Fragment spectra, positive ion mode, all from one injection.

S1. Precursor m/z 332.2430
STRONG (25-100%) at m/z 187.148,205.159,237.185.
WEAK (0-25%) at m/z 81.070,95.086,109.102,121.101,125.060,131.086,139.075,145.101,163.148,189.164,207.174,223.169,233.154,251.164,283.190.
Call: Ion C17H34NO5+, likely [M+NH4]+ of C17H30O5; structure open. RT 592 s.
Assigned peaks: 81.070: C6H9+; 95.086: C7H11+; 109.102: C8H13+; 121.101: C9H13+; 125.060: C7H9O2+; 131.086: C10H11+; 139.075: C8H11O2+; 145.101: C11H13+; 163.148: C12H19+; 187.148: C14H19+; 189.164: C14H21+; 205.159: C14H21O+; 207.174: C14H23O+; 223.169: C14H23O2+; 233.154: C15H21O2+; 237.185: C15H25O2+; 283.190: C16H27O4+

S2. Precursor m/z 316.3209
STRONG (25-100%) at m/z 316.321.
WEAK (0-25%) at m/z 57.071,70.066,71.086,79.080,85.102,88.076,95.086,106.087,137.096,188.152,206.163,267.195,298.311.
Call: Composition C19H42NO2+; not identified further. RT 594 s.
Assigned peaks: 57.071: C4H9+; 71.086: C5H11+; 85.102: C6H13+; 298.311: C19H40NO+; 316.321: precursor

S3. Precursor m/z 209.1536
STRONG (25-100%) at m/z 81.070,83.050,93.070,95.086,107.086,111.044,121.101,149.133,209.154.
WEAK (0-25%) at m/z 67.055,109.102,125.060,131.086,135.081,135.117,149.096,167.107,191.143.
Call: Composition C13H21O2+; not identified further. RT 594 s.
Assigned peaks: 67.055: C5H7+; 81.070: C6H9+; 83.050: C5H7O+; 93.070: C7H9+; 95.086: C7H11+; 107.086: C8H11+; 109.102: C8H13+; 111.044: C6H7O2+; 121.101: C9H13+; 125.060: C7H9O2+; 131.086: C10H11+; 135.081: C9H11O+; 135.117: C10H15+; 149.096: C10H13O+; 149.133: C11H17+; 167.107: C10H15O2+; 191.143: C13H19O+; 209.154: precursor

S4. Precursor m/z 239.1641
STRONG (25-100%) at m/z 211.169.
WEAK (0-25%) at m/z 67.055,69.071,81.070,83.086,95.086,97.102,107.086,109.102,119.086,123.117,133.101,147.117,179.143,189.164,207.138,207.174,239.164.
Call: Composition C14H23O3+; not identified further. RT 596 s.
Assigned peaks: 67.055: C5H7+; 69.071: C5H9+; 81.070: C6H9+; 83.086: C6H11+; 95.086: C7H11+; 97.102: C7H13+; 107.086: C8H11+; 109.102: C8H13+; 119.086: C9H11+; 123.117: C9H15+; 133.101: C10H13+; 147.117: C11H15+; 179.143: C12H19O+; 207.138: C13H19O2+; 211.169: C13H23O2+; 239.164: precursor

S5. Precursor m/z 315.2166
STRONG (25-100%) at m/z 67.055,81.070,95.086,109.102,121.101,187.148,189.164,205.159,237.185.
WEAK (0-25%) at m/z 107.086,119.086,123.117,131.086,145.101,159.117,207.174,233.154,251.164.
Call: Ion C17H31O5+, likely [M+H]+ of C17H30O5; structure open. RT 597 s.
Assigned peaks: 67.055: C5H7+; 81.070: C6H9+; 95.086: C7H11+; 107.086: C8H11+; 109.102: C8H13+; 119.086: C9H11+; 121.101: C9H13+; 123.117: C9H15+; 131.086: C10H11+; 145.101: C11H13+; 159.117: C12H15+; 187.148: C14H19+; 189.164: C14H21+; 205.159: C14H21O+; 207.174: C14H23O+; 233.154: C15H21O2+; 237.185: C15H25O2+

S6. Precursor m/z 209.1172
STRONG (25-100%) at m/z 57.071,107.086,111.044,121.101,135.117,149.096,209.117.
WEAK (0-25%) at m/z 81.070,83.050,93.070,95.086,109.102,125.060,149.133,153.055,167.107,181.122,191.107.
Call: Composition C12H17O3+; not identified further. RT 598 s.
Assigned peaks: 57.071: C4H9+; 81.070: C6H9+; 83.050: C5H7O+; 93.070: C7H9+; 95.086: C7H11+; 107.086: C8H11+; 109.102: C8H13+; 111.044: C6H7O2+; 121.101: C9H13+; 125.060: C7H9O2+; 135.117: C10H15+; 149.096: C10H13O+; 153.055: C8H9O3+; 167.107: C10H15O2+; 181.122: C11H17O2+; 191.107: C12H15O2+; 209.117: precursor

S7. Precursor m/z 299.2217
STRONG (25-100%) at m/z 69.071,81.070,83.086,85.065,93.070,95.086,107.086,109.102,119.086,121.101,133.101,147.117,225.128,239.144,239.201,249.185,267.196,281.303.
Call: Composition C17H31O4+; not identified further. RT 598 s.
Assigned peaks: 69.071: C5H9+; 81.070: C6H9+; 83.086: C6H11+; 85.065: C5H9O+; 93.070: C7H9+; 95.086: C7H11+; 107.086: C8H11+; 109.102: C8H13+; 119.086: C9H11+; 121.101: C9H13+; 133.101: C10H13+; 147.117: C11H15+; 239.201: C15H27O2+; 249.185: C16H25O2+; 267.196: C16H27O3+

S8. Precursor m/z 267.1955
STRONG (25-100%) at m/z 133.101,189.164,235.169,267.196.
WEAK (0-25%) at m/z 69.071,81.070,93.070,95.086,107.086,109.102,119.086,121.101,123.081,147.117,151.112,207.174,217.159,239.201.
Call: Composition C16H27O3+; not identified further. RT 599 s.
Assigned peaks: 69.071: C5H9+; 81.070: C6H9+; 93.070: C7H9+; 95.086: C7H11+; 107.086: C8H11+; 109.102: C8H13+; 119.086: C9H11+; 121.101: C9H13+; 123.081: C8H11O+; 133.101: C10H13+; 147.117: C11H15+; 151.112: C10H15O+; 189.164: C14H21+; 207.174: C14H23O+; 217.159: C15H21O+; 235.169: C15H23O2+; 239.201: C15H27O2+; 267.196: precursor

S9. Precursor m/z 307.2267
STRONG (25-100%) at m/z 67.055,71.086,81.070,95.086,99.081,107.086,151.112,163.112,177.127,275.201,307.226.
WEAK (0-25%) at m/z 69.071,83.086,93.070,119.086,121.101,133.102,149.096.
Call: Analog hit: FA 18:3;O2 | [M+H-H2O]+ | delta +14.0157 | +CH2. (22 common, 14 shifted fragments) Ion formula C19H31O3+. The scaffold is a hypothesis. RT 600 s.
Assigned peaks: 67.055: C5H7+; 69.071: C5H9+; 71.086: C5H11+; 81.070: C6H9+; 83.086: C6H11+; 93.070: C7H9+; 95.086: C7H11+; 99.081: C6H11O+; 107.086: C8H11+; 119.086: C9H11+; 121.101: C9H13+; 133.102: C10H13+; 149.096: C10H13O+; 151.112: C10H15O+; 163.112: C11H15O+; 177.127: C12H17O+; 275.201: C18H27O2+; 307.226: precursor

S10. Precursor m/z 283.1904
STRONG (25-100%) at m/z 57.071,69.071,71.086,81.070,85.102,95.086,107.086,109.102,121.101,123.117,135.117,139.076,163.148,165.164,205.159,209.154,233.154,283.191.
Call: Composition C16H27O4+; not identified further. RT 602 s.
Assigned peaks: 57.071: C4H9+; 69.071: C5H9+; 71.086: C5H11+; 81.070: C6H9+; 85.102: C6H13+; 95.086: C7H11+; 107.086: C8H11+; 109.102: C8H13+; 121.101: C9H13+; 123.117: C9H15+; 135.117: C10H15+; 139.076: C8H11O2+; 163.148: C12H19+; 165.164: C12H21+; 205.159: C14H21O+; 209.154: C13H21O2+; 233.154: C15H21O2+; 283.191: precursor

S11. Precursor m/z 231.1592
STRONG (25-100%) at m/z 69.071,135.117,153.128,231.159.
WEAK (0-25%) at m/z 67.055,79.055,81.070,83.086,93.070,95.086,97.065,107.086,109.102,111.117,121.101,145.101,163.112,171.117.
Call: Composition C12H23O4+; not identified further. RT 602 s.
Assigned peaks: 67.055: C5H7+; 69.071: C5H9+; 79.055: C6H7+; 81.070: C6H9+; 83.086: C6H11+; 93.070: C7H9+; 95.086: C7H11+; 97.065: C6H9O+; 107.086: C8H11+; 109.102: C8H13+; 111.117: C8H15+; 121.101: C9H13+; 135.117: C10H15+; 145.101: C11H13+; 153.128: C10H17O+; 163.112: C11H15O+; 231.159: precursor

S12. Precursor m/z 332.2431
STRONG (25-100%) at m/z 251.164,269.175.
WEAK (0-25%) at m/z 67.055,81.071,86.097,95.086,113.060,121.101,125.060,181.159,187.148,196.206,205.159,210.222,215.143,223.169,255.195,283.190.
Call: Ion C17H34NO5+, likely [M+NH4]+ of C17H30O5; structure open. RT 606 s.
Assigned peaks: 81.071: C6H9+; 95.086: C7H11+; 113.060: C6H9O2+; 121.101: C9H13+; 125.060: C7H9O2+; 181.159: C12H21O+; 196.206: C13H26N+; 205.159: C14H21O+; 210.222: C14H28N+; 223.169: C14H23O2+; 251.164: C15H23O3+; 269.175: C15H25O4+

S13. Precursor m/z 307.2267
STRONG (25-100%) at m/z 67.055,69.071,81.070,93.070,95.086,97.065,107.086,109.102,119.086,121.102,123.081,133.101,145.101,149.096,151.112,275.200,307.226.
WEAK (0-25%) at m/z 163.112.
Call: Composition C19H31O3+; not identified further. RT 606 s.
Assigned peaks: 67.055: C5H7+; 69.071: C5H9+; 81.070: C6H9+; 93.070: C7H9+; 95.086: C7H11+; 97.065: C6H9O+; 107.086: C8H11+; 109.102: C8H13+; 119.086: C9H11+; 121.102: C9H13+; 123.081: C8H11O+; 133.101: C10H13+; 145.101: C11H13+; 149.096: C10H13O+; 151.112: C10H15O+; 163.112: C11H15O+; 275.200: C18H27O2+; 307.226: precursor

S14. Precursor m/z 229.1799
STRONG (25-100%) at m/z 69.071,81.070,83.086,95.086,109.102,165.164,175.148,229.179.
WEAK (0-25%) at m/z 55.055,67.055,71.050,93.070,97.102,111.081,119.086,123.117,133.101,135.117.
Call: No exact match. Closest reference: Dodecanedioic acid, O=C(O)CCCCCCCCCCC(=O)O ([M+H-H2O]+ 213.1485), shifted by +16.0313 (+CH4). 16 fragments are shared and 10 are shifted. That gives C13H25O3+. Treat the relationship as a lead only. RT 608 s.
Assigned peaks: 55.055: C4H7+; 67.055: C5H7+; 69.071: C5H9+; 71.050: C4H7O+; 81.070: C6H9+; 83.086: C6H11+; 93.070: C7H9+; 95.086: C7H11+; 97.102: C7H13+; 109.102: C8H13+; 111.081: C7H11O+; 123.117: C9H15+; 133.101: C10H13+; 135.117: C10H15+; 165.164: C12H21+; 175.148: C13H19+; 229.179: precursor

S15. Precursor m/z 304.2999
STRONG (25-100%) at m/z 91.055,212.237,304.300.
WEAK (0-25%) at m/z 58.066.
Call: [M]+ of C21H38N: Benzododecinium, CCCCCCCCCCCC[N+](C)(C)Cc1ccccc1, or an isomer much like it. Class: Benzene and substituted derivatives. RT 609 s.
Structure candidates for C21H38N [M]+, most likely first: Benzododecinium, CCCCCCCCCCCC[N+](C)(C)Cc1ccccc1 (0.97); none of these (0.03)
Assigned peaks: 58.066: C3H8N+; 91.055: C7H7+; 212.237: C14H30N+; 304.300: precursor

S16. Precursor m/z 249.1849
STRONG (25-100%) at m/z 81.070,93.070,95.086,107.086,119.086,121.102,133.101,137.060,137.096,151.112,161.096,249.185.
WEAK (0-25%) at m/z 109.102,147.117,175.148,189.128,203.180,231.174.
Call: Composition C16H25O2+; not identified further. RT 609 s.
Assigned peaks: 81.070: C6H9+; 93.070: C7H9+; 95.086: C7H11+; 107.086: C8H11+; 109.102: C8H13+; 119.086: C9H11+; 121.102: C9H13+; 133.101: C10H13+; 137.060: C8H9O2+; 137.096: C9H13O+; 147.117: C11H15+; 151.112: C10H15O+; 161.096: C11H13O+; 175.148: C13H19+; 189.128: C13H17O+; 203.180: C15H23+; 231.174: C16H23O+; 249.185: precursor

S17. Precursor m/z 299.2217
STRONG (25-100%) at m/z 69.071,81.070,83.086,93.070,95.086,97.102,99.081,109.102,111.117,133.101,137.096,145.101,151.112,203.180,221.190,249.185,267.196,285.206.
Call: Ion C17H31O4+, likely [M+H]+ of C17H30O4; structure open. RT 611 s.
Assigned peaks: 69.071: C5H9+; 81.070: C6H9+; 83.086: C6H11+; 93.070: C7H9+; 95.086: C7H11+; 97.102: C7H13+; 99.081: C6H11O+; 109.102: C8H13+; 111.117: C8H15+; 133.101: C10H13+; 137.096: C9H13O+; 145.101: C11H13+; 151.112: C10H15O+; 203.180: C15H23+; 221.190: C15H25O+; 249.185: C16H25O2+; 267.196: C16H27O3+; 285.206: C16H29O4+

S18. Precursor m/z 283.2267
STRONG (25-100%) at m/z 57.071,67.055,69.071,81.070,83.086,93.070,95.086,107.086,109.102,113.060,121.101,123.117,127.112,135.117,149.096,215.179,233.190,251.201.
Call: Composition C17H31O3+; not identified further. RT 612 s.
Assigned peaks: 57.071: C4H9+; 67.055: C5H7+; 69.071: C5H9+; 81.070: C6H9+; 83.086: C6H11+; 93.070: C7H9+; 95.086: C7H11+; 107.086: C8H11+; 109.102: C8H13+; 113.060: C6H9O2+; 121.101: C9H13+; 123.117: C9H15+; 127.112: C8H15O+; 135.117: C10H15+; 149.096: C10H13O+; 215.179: C16H23+; 233.190: C16H25O+; 251.201: C16H27O2+

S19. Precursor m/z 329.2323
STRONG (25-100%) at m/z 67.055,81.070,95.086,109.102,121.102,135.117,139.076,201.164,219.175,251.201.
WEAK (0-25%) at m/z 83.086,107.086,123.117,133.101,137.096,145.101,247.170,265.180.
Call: Ion C18H33O5+, likely [M+H]+ of C18H32O5; structure open. RT 613 s.
Assigned peaks: 67.055: C5H7+; 81.070: C6H9+; 83.086: C6H11+; 95.086: C7H11+; 107.086: C8H11+; 109.102: C8H13+; 121.102: C9H13+; 123.117: C9H15+; 133.101: C10H13+; 135.117: C10H15+; 137.096: C9H13O+; 139.076: C8H11O2+; 145.101: C11H13+; 201.164: C15H21+; 219.175: C15H23O+; 247.170: C16H23O2+; 251.201: C16H27O2+; 265.180: C16H25O3+

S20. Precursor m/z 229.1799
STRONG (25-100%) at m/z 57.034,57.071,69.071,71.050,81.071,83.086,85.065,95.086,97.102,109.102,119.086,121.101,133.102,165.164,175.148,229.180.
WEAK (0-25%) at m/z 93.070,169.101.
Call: Level 3: related to FA 18:2;O, with -C5H8 (-68.0626 Da). (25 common, 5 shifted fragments) Likely C13H24O3, observed as [M+H]+. The scaffold is a hypothesis. RT 614 s.
Assigned peaks: 57.034: C3H5O+; 57.071: C4H9+; 69.071: C5H9+; 71.050: C4H7O+; 81.071: C6H9+; 83.086: C6H11+; 85.065: C5H9O+; 93.070: C7H9+; 95.086: C7H11+; 97.102: C7H13+; 109.102: C8H13+; 119.086: C9H11+; 121.101: C9H13+; 133.102: C10H13+; 175.148: C13H19+; 229.180: precursor

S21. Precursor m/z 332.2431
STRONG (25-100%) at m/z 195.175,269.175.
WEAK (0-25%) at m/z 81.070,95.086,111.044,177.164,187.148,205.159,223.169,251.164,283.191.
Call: Ion C17H34NO5+, likely [M+NH4]+ of C17H30O5; structure open. RT 614 s.
Assigned peaks: 95.086: C7H11+; 111.044: C6H7O2+; 177.164: C13H21+; 195.175: C13H23O+; 223.169: C14H23O2+; 251.164: C15H23O3+; 269.175: C15H25O4+; 283.191: C16H27O4+

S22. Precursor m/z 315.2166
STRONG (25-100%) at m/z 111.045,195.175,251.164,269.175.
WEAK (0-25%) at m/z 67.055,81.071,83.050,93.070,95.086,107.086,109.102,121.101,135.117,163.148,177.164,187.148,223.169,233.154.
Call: Ion C17H31O5+, likely [M+H]+ of C17H30O5; structure open. RT 615 s.
Assigned peaks: 67.055: C5H7+; 81.071: C6H9+; 83.050: C5H7O+; 93.070: C7H9+; 95.086: C7H11+; 107.086: C8H11+; 109.102: C8H13+; 111.045: C6H7O2+; 121.101: C9H13+; 135.117: C10H15+; 163.148: C12H19+; 177.164: C13H21+; 187.148: C14H19+; 195.175: C13H23O+; 223.169: C14H23O2+; 233.154: C15H21O2+; 251.164: C15H23O3+; 269.175: C15H25O4+

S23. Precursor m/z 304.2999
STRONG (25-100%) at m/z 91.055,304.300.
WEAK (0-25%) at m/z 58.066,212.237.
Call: [M]+ of C21H38N: Benzododecinium, CCCCCCCCCCCC[N+](C)(C)Cc1ccccc1, or an isomer much like it. Class: Benzene and substituted derivatives. RT 615 s.
Structure candidates for C21H38N [M]+, most likely first: Benzododecinium, CCCCCCCCCCCC[N+](C)(C)Cc1ccccc1 (0.97); none of these (0.03)
Assigned peaks: 58.066: C3H8N+; 91.055: C7H7+; 212.237: C14H30N+; 304.300: precursor

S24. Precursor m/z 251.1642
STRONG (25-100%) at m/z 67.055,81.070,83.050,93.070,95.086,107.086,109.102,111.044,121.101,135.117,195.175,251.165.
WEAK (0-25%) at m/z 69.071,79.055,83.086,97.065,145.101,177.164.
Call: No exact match. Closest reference: 4,4a-Dimethyl-6-prop-1-en-2-yl-1,3,4,5,6,7-hexahydronaphthalen-2-one, C=C(C)C1CC=C2CC(=O)CC(C)C2(C)C1 ([M+H]+ 219.1743), shifted by +31.9898 (+O2). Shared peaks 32, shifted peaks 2. Ion C15H23O3+, neutral C15H22O3. The link is tentative. RT 616 s.
Assigned peaks: 67.055: C5H7+; 69.071: C5H9+; 79.055: C6H7+; 81.070: C6H9+; 83.050: C5H7O+; 83.086: C6H11+; 93.070: C7H9+; 95.086: C7H11+; 97.065: C6H9O+; 107.086: C8H11+; 109.102: C8H13+; 111.044: C6H7O2+; 121.101: C9H13+; 135.117: C10H15+; 145.101: C11H13+; 177.164: C13H21+; 251.165: precursor

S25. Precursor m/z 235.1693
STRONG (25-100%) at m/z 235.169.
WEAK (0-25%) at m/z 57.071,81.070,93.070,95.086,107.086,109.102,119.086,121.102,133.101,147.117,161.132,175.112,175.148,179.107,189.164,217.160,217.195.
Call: Composition C15H23O2+; not identified further. RT 616 s.
Assigned peaks: 57.071: C4H9+; 81.070: C6H9+; 93.070: C7H9+; 95.086: C7H11+; 107.086: C8H11+; 109.102: C8H13+; 119.086: C9H11+; 121.102: C9H13+; 133.101: C10H13+; 147.117: C11H15+; 161.132: C12H17+; 175.112: C12H15O+; 175.148: C13H19+; 179.107: C11H15O2+; 189.164: C14H21+; 217.160: C15H21O+; 235.169: precursor

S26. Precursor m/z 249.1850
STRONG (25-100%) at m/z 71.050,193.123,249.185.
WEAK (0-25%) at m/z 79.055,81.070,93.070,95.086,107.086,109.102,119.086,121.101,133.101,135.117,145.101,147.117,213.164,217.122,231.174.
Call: Composition C16H25O2+; not identified further. RT 617 s.
Assigned peaks: 71.050: C4H7O+; 79.055: C6H7+; 81.070: C6H9+; 93.070: C7H9+; 95.086: C7H11+; 107.086: C8H11+; 109.102: C8H13+; 119.086: C9H11+; 121.101: C9H13+; 133.101: C10H13+; 135.117: C10H15+; 145.101: C11H13+; 147.117: C11H15+; 193.123: C12H17O2+; 213.164: C16H21+; 231.174: C16H23O+; 249.185: precursor

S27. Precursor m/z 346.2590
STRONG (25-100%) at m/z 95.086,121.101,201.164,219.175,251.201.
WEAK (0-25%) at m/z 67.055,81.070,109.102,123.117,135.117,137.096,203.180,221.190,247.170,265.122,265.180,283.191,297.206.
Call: Ion C18H36NO5+, likely [M+NH4]+ of C18H32O5; structure open. RT 617 s.
Assigned peaks: 67.055: C5H7+; 81.070: C6H9+; 95.086: C7H11+; 109.102: C8H13+; 121.101: C9H13+; 123.117: C9H15+; 135.117: C10H15+; 137.096: C9H13O+; 201.164: C15H21+; 203.180: C15H23+; 219.175: C15H23O+; 221.190: C15H25O+; 247.170: C16H23O2+; 251.201: C16H27O2+; 265.180: C16H25O3+; 283.191: C16H27O4+; 297.206: C17H29O4+

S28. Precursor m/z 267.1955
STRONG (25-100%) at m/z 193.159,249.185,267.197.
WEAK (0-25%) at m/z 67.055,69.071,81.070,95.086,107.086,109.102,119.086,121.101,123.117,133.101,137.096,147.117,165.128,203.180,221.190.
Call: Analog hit: FA 18:2;O3 | [M+H-2H2O]+ | delta -26.0157 | -C2H2. 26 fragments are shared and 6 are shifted. That gives C16H27O3+. The link is tentative. RT 620 s.
Assigned peaks: 67.055: C5H7+; 69.071: C5H9+; 81.070: C6H9+; 95.086: C7H11+; 107.086: C8H11+; 109.102: C8H13+; 119.086: C9H11+; 121.101: C9H13+; 123.117: C9H15+; 133.101: C10H13+; 137.096: C9H13O+; 147.117: C11H15+; 203.180: C15H23+; 221.190: C15H25O+; 249.185: C16H25O2+; 267.197: precursor

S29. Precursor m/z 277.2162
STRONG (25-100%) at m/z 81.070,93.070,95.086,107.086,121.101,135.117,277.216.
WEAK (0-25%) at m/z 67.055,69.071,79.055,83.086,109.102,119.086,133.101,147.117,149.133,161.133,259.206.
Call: Composition C18H29O2+; not identified further. RT 622 s.
Assigned peaks: 67.055: C5H7+; 69.071: C5H9+; 79.055: C6H7+; 81.070: C6H9+; 83.086: C6H11+; 93.070: C7H9+; 95.086: C7H11+; 107.086: C8H11+; 109.102: C8H13+; 119.086: C9H11+; 121.101: C9H13+; 133.101: C10H13+; 135.117: C10H15+; 147.117: C11H15+; 149.133: C11H17+; 161.133: C12H17+; 259.206: C18H27O+; 277.216: precursor

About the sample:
Source given for the study: dissolved organic matter
Instrument: Q Exactive Plus
Preparation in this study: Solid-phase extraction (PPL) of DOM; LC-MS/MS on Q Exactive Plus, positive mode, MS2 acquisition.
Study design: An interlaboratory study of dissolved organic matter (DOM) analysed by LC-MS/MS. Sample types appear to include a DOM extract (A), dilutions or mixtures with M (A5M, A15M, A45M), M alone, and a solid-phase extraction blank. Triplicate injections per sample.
Material: dissolved organic matter, PPL extract
Study: NIOZ data for DOM interlaboratory study
